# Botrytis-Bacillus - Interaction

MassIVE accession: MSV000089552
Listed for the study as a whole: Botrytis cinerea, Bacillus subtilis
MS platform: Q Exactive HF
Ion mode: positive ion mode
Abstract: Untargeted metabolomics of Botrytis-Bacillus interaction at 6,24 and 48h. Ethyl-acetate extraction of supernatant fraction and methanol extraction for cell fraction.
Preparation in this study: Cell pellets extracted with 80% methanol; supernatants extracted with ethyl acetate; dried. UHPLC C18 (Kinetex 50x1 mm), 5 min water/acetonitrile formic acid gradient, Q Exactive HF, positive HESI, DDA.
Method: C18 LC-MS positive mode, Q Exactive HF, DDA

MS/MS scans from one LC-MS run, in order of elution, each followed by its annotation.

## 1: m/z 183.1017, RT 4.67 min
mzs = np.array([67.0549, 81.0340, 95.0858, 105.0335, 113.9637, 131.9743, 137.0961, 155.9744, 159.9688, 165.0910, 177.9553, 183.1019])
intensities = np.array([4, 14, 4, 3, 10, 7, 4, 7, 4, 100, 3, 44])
label = ["C5H7+ loss of C5H8O3", "C5H5O+ loss of C5H10O2", "", "", "", "", "", "", "", "C10H13O2+ loss of H2O", "", "precursor"]
What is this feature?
Likely formula C10H14O3 ([M+H]+, ion C10H15O3+).

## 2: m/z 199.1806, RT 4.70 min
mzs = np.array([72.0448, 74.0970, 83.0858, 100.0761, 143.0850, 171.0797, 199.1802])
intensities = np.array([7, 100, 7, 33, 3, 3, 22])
label = ["C3H6NO+ loss of C8H17N", "C4H12N+ loss of C7H11NO", "C6H11+ loss of C5H12N2O", "C5H10NO+ loss of C6H13N", "", "", "precursor"]
Best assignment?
Likely formula C11H22N2O ([M+H]+, ion C11H23N2O+). Class: Organic carbonic acids and derivatives.
Chance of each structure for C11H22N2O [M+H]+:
- 3-cyclohexyl-1,1-diethylurea, CCN(CC)C(=O)NC1CCCCC1, p=0.20
- none of these, p=0.80

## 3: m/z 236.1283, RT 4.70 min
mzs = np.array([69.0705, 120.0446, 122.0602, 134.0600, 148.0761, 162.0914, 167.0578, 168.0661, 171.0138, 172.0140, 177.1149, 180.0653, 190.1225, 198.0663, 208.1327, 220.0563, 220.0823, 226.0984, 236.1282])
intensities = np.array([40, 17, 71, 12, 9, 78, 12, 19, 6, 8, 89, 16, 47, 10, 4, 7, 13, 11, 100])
label = ["C5H9+ loss of C8H9NO3", "C7H6NO+ loss of C6H12O2", "C7H8NO+ loss of C6H10O2", "C8H8NO+ loss of C5H10O2", "C9H10NO+ loss of C4H8O2", "C10H12NO+ loss of C3H6O2", "C8H9NO3+•", "C8H10NO3+ loss of C5H8", "", "", "", "C9H10NO3+ loss of C4H8", "C12H16NO+ loss of CH2O2", "", "C12H18NO2+ loss of CO", "", "", "", "precursor"]
Which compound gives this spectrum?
Composition C13H18NO3+; not identified further.

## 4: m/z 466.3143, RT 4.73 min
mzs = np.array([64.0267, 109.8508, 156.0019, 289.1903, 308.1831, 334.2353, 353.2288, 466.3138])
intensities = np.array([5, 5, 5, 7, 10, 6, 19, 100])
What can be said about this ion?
No annotation.

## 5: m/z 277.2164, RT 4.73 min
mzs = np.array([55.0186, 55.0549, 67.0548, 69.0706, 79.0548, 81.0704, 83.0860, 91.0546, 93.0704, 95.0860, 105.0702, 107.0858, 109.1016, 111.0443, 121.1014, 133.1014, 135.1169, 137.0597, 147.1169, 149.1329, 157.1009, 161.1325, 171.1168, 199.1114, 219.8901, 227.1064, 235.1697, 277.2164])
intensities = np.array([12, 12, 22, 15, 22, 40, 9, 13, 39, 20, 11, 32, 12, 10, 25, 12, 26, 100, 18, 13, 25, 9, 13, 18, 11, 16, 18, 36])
label = ["C3H3O+", "C4H7+", "C5H7+", "C5H9+", "C6H7+ loss of C12H22O2", "C6H9+ loss of C12H20O2", "C6H11+ loss of C12H18O2", "C7H7+ loss of C11H22O2", "C7H9+ loss of C11H20O2", "C7H11+ loss of C11H18O2", "C8H9+ loss of C10H20O2", "C8H11+ loss of C10H18O2", "C8H13+ loss of C10H16O2", "C6H7O2+ loss of C12H22", "C9H13+ loss of C9H16O2", "C10H13+ loss of C8H16O2", "C10H15+ loss of C8H14O2", "C8H9O2+ loss of C10H20", "C11H15+ loss of C7H14O2", "C11H17+ loss of C7H12O2", "", "C12H17+ loss of C6H12O2", "", "", "", "", "C15H23O2+ loss of C3H6", "precursor"]
Best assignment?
Composition C18H29O2+; not identified further. Class: Fatty Acyls.

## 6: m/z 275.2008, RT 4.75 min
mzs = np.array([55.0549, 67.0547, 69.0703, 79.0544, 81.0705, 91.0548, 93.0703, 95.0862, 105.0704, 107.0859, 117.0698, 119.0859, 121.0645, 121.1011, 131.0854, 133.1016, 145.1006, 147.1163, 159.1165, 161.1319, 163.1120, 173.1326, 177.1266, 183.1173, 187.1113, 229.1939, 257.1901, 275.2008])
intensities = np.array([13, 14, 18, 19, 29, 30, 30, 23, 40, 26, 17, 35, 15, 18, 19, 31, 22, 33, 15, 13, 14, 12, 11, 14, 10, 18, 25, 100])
label = ["C4H7+", "C5H7+", "C5H9+", "C6H7+ loss of C12H20O2", "C6H9+ loss of C12H18O2", "C7H7+ loss of C11H20O2", "C7H9+ loss of C11H18O2", "C7H11+ loss of C11H16O2", "C8H9+ loss of C10H18O2", "C8H11+ loss of C10H16O2", "C9H9+ loss of C9H18O2", "C9H11+ loss of C9H16O2", "C8H9O+ loss of C10H18O", "C9H13+ loss of C9H14O2", "C10H11+ loss of C8H16O2", "C10H13+ loss of C8H14O2", "C11H13+ loss of C7H14O2", "C11H15+ loss of C7H12O2", "C12H15+ loss of C6H12O2", "C12H17+ loss of C6H10O2", "C11H15O+ loss of C7H12O", "C13H17+ loss of C5H10O2", "", "", "C13H15O+ loss of C5H12O", "", "C18H25O+ loss of H2O", "precursor"]
What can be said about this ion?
Composition C18H27O2+; not identified further. Class: Fatty Acyls.

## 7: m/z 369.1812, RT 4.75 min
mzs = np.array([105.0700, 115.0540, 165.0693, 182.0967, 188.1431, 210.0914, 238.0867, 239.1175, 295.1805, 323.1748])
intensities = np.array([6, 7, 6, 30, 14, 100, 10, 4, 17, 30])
label = ["C8H9+", "C9H7+", "C13H9+", "C13H12N+ loss of C8H13NO4", "C13H18N+ loss of C8H7NO4", "C14H12NO+ loss of C7H13NO3", "C15H12NO2+ loss of C6H13NO2", "", "C19H23N2O+ loss of C2H2O3", ""]
Best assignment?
Likely formula C21H24N2O4 ([M+H]+, ion C21H25N2O4+). Class: Carboxylic acids and derivatives.

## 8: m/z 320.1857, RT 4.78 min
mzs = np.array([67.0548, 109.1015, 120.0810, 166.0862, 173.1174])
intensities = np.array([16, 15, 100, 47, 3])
label = ["C5H7+", "C8H13+", "C8H10N+", "C9H12NO2+ loss of C9H14O2", ""]
Which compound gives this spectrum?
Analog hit: 3-hydroxynonanoyl phenylalanine | CCCCCCC(O)CC(=O)NC(Cc1ccccc1)C(=O)O | [M+H]+ | delta -2.0157 | -H2. (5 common, 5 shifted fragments) Formula C18H25NO4, [M+H]+. Probably two fewer hydrogens (one more ring or double bond); the site is not known. The scaffold is a hypothesis.

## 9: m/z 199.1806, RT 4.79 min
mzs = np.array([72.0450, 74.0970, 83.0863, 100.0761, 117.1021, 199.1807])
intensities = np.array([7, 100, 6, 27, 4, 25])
label = ["C3H6NO+ loss of C8H17N", "C4H12N+ loss of C7H11NO", "C6H11+ loss of C5H12N2O", "C5H10NO+ loss of C6H13N", "", "precursor"]
What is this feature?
Likely formula C11H22N2O ([M+H]+, ion C11H23N2O+). Class: Organic carbonic acids and derivatives.
Chance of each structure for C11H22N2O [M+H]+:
- 3-cyclohexyl-1,1-diethylurea, CCN(CC)C(=O)NC1CCCCC1, p=0.20
- none of these, p=0.80

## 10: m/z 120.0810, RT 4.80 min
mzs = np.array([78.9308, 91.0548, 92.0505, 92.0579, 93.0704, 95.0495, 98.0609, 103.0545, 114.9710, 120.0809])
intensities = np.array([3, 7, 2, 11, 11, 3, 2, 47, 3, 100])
label = ["", "C7H7+ loss of CH3N", "C6H6N+ loss of C2H4", "", "C7H9+ loss of HCN", "", "", "C8H7+ loss of NH3", "", "precursor"]
Annotation?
Composition C8H10N+; not identified further. Class: Organonitrogen compounds.

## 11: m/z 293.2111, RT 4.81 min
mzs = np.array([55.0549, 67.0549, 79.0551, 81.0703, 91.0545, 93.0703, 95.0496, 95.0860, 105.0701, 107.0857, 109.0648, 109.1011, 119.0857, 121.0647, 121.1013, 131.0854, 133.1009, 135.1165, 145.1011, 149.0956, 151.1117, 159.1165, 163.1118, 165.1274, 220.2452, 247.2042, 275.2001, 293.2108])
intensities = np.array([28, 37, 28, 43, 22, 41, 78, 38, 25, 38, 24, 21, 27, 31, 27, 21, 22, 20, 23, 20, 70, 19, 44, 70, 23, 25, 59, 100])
label = ["C4H7+", "C5H7+", "C6H7+", "C6H9+", "C7H7+", "C7H9+", "C6H7O+ loss of C12H22O2", "C7H11+ loss of C11H18O3", "C8H9+ loss of C10H20O3", "C8H11+ loss of C10H18O3", "C7H9O+ loss of C11H20O2", "C8H13+ loss of C10H16O3", "C9H11+ loss of C9H18O3", "C8H9O+ loss of C10H20O2", "C9H13+ loss of C9H16O3", "C10H11+ loss of C8H18O3", "C10H13+ loss of C8H16O3", "C10H15+ loss of C8H14O3", "C11H13+ loss of C7H16O3", "C10H13O+ loss of C8H16O2", "C10H15O+ loss of C8H14O2", "C12H15+ loss of C6H14O3", "C11H15O+ loss of C7H14O2", "C11H17O+ loss of C7H12O2", "", "", "", "precursor"]
What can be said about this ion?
Composition C18H29O3+; not identified further.

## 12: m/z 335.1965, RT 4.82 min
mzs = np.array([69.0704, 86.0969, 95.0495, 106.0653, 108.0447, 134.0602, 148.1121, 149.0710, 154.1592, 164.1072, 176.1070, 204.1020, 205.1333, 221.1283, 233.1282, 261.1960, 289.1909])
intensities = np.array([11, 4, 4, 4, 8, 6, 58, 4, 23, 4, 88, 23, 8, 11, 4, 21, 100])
label = ["C5H9+", "", "C6H7O+", "C7H8N+", "C6H6NO+", "C8H8NO+", "C10H14N+ loss of C8H13NO4", "C8H9N2O+ loss of C10H18O3", "C10H20N+ loss of C8H7NO4", "C10H14NO+ loss of C8H13NO3", "C11H14NO+ loss of C7H13NO3", "C12H14NO2+ loss of C6H13NO2", "C12H17N2O+ loss of C6H10O3", "C12H17N2O2+ loss of C6H10O2", "", "C16H25N2O+ loss of C2H2O3", "C17H25N2O2+ loss of CH2O2"]
Annotation?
Likely formula C18H26N2O4 ([M+H]+, ion C18H27N2O4+). Class: Carboxylic acids and derivatives.
